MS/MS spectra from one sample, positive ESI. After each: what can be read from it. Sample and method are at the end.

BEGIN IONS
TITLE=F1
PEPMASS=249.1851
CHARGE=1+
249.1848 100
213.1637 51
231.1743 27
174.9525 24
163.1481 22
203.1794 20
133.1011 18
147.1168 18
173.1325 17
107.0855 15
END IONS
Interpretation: Composition C16H25O2+; not identified further. Retention 599 s.
Peaks: m/z 107.0855 C8H11+; m/z 133.1011 C10H13+; m/z 147.1168 C11H15+; m/z 163.1481 C12H19+ loss of C4H6O2; m/z 173.1325 C13H17+ loss of C3H8O2; m/z 203.1794 C15H23+ loss of CH2O2; m/z 213.1637 C16H21+ loss of 2 H2O; m/z 231.1743 C16H23O+ loss of H2O; m/z 249.1848 precursor

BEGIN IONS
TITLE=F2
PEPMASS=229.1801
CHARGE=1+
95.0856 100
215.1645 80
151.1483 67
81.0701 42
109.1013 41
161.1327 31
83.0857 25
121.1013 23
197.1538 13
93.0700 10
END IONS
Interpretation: Likely formula C13H24O3 ([M+H]+, ion C13H25O3+). Retention 599 s.
Peaks: m/z 81.0701 C6H9+; m/z 83.0857 C6H11+; m/z 93.0700 C7H9+; m/z 95.0856 C7H11+; m/z 109.1013 C8H13+; m/z 121.1013 C9H13+; m/z 151.1483 C11H19+ loss of C2H6O3; m/z 161.1327 C12H17+ loss of CH8O3; m/z 197.1538 C12H21O2+ loss of CH4O; m/z 215.1645 C12H23O3+ loss of CH2

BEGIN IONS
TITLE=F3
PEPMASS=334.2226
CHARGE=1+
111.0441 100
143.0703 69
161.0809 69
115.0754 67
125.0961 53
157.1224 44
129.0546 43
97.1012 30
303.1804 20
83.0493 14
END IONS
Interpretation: Composition C16H32NO6+; not identified further. Class: Fatty Acyls. Retention 600 s.
Peaks: m/z 83.0493 C5H7O+; m/z 97.1012 C7H13+; m/z 111.0441 C6H7O2+; m/z 115.0754 C6H11O2+; m/z 125.0961 C8H13O+; m/z 129.0546 C6H9O3+; m/z 143.0703 C7H11O3+; m/z 157.1224 C9H17O2+; m/z 161.0809 C7H13O4+; m/z 303.1804 C15H27O6+ loss of CH5N

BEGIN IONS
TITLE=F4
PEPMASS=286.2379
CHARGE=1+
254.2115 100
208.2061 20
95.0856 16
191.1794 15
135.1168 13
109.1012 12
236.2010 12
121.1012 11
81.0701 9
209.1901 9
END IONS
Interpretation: Composition C16H32NO3+; not identified further. Retention 601 s.
Peaks: m/z 81.0701 C6H9+; m/z 95.0856 C7H11+; m/z 109.1012 C8H13+; m/z 121.1012 C9H13+; m/z 135.1168 C10H15+; m/z 191.1794 C14H23+ loss of C2H9NO3; m/z 208.2061 C14H26N+ loss of C2H6O3; m/z 209.1901 C14H25O+ loss of C2H7NO2; m/z 236.2010 C15H26NO+ loss of CH6O2; m/z 254.2115 C15H28NO2+ loss of CH4O

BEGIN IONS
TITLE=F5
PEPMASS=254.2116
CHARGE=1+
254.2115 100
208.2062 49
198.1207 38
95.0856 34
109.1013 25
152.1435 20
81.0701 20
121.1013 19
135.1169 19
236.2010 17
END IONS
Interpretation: Composition C15H28NO2+; not identified further. May be an in-source fragment of F4. Retention 602 s.
Peaks: m/z 81.0701 C6H9+; m/z 95.0856 C7H11+; m/z 109.1013 C8H13+; m/z 121.1013 C9H13+; m/z 135.1169 C10H15+; m/z 152.1435 C10H18N+; m/z 208.2062 C14H26N+ loss of CH2O2; m/z 236.2010 C15H26NO+ loss of H2O; m/z 254.2115 precursor

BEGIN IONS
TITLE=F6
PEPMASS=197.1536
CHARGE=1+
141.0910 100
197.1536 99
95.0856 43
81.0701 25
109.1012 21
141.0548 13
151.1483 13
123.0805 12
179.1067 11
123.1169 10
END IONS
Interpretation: Likely formula C12H20O2 ([M+H]+, ion C12H21O2+). Retention 602 s.
Peaks: m/z 81.0701 C6H9+; m/z 95.0856 C7H11+; m/z 109.1012 C8H13+ loss of C4H8O2; m/z 123.0805 C8H11O+ loss of C4H10O; m/z 123.1169 C9H15+ loss of C3H6O2; m/z 141.0910 C8H13O2+ loss of C4H8; m/z 151.1483 C11H19+ loss of CH2O2; m/z 197.1536 precursor

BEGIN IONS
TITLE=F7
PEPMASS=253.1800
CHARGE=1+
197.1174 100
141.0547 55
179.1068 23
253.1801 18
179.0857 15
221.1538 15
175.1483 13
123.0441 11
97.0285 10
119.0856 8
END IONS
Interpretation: Likely formula C15H24O3 ([M+H]+, ion C15H25O3+). Retention 602 s.
Peaks: m/z 97.0285 C5H5O2+; m/z 119.0856 C9H11+; m/z 123.0441 C7H7O2+; m/z 141.0547 C7H9O3+; m/z 175.1483 C13H19+ loss of C2H6O3; m/z 179.1068 C11H15O2+ loss of C4H10O; m/z 197.1174 C11H17O3+ loss of C4H8; m/z 221.1538 C14H21O2+ loss of CH4O; m/z 253.1801 precursor

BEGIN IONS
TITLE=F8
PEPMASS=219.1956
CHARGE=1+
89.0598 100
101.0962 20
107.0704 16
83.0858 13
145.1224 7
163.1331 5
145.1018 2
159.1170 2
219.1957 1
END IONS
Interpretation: Composition C12H27O3+; not identified further. Class: Organooxygen compounds. Retention 602 s.
Peaks: m/z 83.0858 C6H11+; m/z 101.0962 C6H13O+; m/z 107.0704 C4H11O3+; m/z 145.1224 C8H17O2+ loss of C4H10O; m/z 163.1331 C8H19O3+ loss of C4H8; m/z 219.1957 precursor

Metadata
MS platform: Q Exactive
Study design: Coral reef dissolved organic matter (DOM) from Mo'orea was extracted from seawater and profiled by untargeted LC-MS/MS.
Method: Q Exactive LC-MS/MS, PPL extract
Run type: standard
Title: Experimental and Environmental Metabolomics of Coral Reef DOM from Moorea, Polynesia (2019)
